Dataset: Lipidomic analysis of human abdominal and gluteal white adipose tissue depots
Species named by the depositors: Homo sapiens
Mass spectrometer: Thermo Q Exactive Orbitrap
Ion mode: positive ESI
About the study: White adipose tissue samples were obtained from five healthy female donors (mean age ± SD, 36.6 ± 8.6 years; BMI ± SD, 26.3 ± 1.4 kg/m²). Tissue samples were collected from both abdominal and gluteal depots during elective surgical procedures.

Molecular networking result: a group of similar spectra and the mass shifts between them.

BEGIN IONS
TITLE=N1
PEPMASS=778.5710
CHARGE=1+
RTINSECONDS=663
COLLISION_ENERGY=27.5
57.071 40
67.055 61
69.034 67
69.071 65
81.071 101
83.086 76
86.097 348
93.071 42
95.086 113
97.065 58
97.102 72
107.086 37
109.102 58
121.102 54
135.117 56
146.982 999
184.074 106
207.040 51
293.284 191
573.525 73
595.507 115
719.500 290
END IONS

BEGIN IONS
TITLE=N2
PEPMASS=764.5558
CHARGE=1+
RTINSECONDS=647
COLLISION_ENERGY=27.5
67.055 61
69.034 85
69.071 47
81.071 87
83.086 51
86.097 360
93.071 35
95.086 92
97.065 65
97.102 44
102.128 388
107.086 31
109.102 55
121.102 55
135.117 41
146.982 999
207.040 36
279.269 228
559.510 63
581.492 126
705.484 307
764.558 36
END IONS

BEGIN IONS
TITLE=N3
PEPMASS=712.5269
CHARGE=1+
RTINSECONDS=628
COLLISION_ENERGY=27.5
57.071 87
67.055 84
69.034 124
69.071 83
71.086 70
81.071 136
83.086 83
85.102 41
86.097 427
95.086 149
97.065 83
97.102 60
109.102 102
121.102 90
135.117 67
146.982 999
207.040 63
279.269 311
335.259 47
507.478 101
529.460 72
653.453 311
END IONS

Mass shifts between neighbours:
N3 to N2: +52.029, +C4H4
N2 to N1: +14.015, +CH2

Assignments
N3: Lipid PC O-30:1 (C38H76NO7P, [M+Na]+); chains and positions are not fixed.
N2: C42H80NNaO7P+; most likely C42H80NO7P as [M+Na]+. No structure assigned. Likely class: Glycerophospholipids.
N1: Assigned ions: 719.500 C40H73NaO7P+, 293.284 C20H37O+, 146.982 C2H5NaO4P+, 95.086 C7H11+, 86.097 C5H12N+, 81.071 C6H9+. C43H82NNaO7P+ fits the precursor and fragments; [M+Na]+ of C43H82NO7P. Structure not assigned.
